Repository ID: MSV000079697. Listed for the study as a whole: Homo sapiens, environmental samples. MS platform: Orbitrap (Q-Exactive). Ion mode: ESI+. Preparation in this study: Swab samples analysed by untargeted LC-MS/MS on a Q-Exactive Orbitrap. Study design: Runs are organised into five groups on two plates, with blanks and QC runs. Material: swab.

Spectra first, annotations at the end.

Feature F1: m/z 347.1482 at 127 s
107.049 (177)[C7H7O+]  121.065 (189)[C8H9O+]  123.044 (136)[C7H7O2+]
129.070 (139)[C10H9+]  137.060 (232)[C8H9O2+]  147.044 (347)[C9H7O2+]
147.080 (141)[C10H11O+]  149.060 (280)[C9H9O2+]  153.055 (158)[C8H9O3+]
157.065 (132)[C11H9O+]  161.059 (83)[C10H9O2+]  163.075 (123)[C10H11O2+]
167.070 (824)[C9H11O3+]  168.074 (93)  175.075 (1000)[C11H11O2+]
176.079 (139)  180.078 (105)[C10H12O3+•]  181.086 (822)[C10H13O3+]
182.090 (115)  185.081 (100)[C9H13O4+]  193.086 (145)[C11H13O3+]
211.075 (273)[C14H11O2+]  251.107 (90)[C17H15O2+ (C2H8O4 lost)]  269.083 (100)[C16H13O4+ (C3H10O2 lost)]
271.096 (168)[C16H15O4+ (C3H8O2 lost)]  297.112 (85)[C18H17O4+ (CH6O2 lost)]  301.107 (238)[C17H17O5+ (C2H6O lost)]
329.138 (115)[C19H21O5+ (H2O lost)]
Feature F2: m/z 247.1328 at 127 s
85.040 (750)  93.070 (215)[C7H9+]  95.050 (578)[C6H7O+]
105.070 (294)[C8H9+]  111.044 (200)[C6H7O2+]  119.086 (364)[C9H11+]
123.081 (617)  131.086 (403)[C10H11+]  135.081 (253)
143.086 (214)[C11H11+]  145.101 (450)[C11H13+]  159.080 (630)[C11H11O+ (C4H8O2 lost)]
159.117 (237)[C12H15+ (C3H4O3 lost)]  161.096 (219)[C11H13O+ (C4H6O2 lost)]  171.117 (242)[C13H15+ (C2H4O3 lost)]
173.096 (216)[C12H13O+ (C3H6O2 lost)]  173.132 (221)[C13H17+ (C2H2O3 lost)]  183.117 (225)[C14H15+ (CH2O2 + H2O lost)]
187.075 (220)[C12H11O2+ (C3H8O lost)]  187.112 (306)[C13H15O+ (C2H4O2 lost)]  188.129 (247)
189.091 (320)[C12H13O2+ (C3H6O lost)]  199.112 (1000)[C14H15O+ (CH4O2 lost)]  201.128 (285)[C14H17O+ (CH2O2 lost)]
211.112 (393)[C15H15O+ (2 H2O lost)]  217.122 (282)[C14H17O2+ (CH2O lost)]  229.123 (324)[C15H17O2+ (H2O lost)]
247.133 (990)[precursor]
Feature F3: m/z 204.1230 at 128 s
79.055 (95)[C6H7+]  81.070 (189)[C6H9+]  95.049 (24)
95.086 (218)[C7H11+]  105.070 (94)[C8H9+ (CH9NO4 lost)]  109.065 (49)[C7H9O+ (C2H9NO3 lost)]
119.086 (32)  123.081 (1000)  124.084 (100)
131.085 (33)  141.091 (362)[C8H13O2+ (CH5NO2 lost)]  142.094 (38)
145.101 (73)  146.060 (24)  147.080 (40)
151.075 (261)[C9H11O2+ (2 H2O + NH3 lost)]  152.079 (37)  159.080 (44)
159.117 (61)  161.060 (42)  163.112 (50)
169.086 (338)[C9H13O3+ (H2O + NH3 lost)]  170.089 (43)  177.091 (25)
177.127 (23)  187.096 (838)[C9H15O4+ (NH3 lost)]  188.070 (46)
188.100 (100)

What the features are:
F1 (347.1482): Composition C19H23O6+; not identified further.
F2 (247.1328): Composition C15H19O3+; not identified further. Possibly formed in the source.
F3 (204.1230): Composition C9H18NO4+; not identified further.
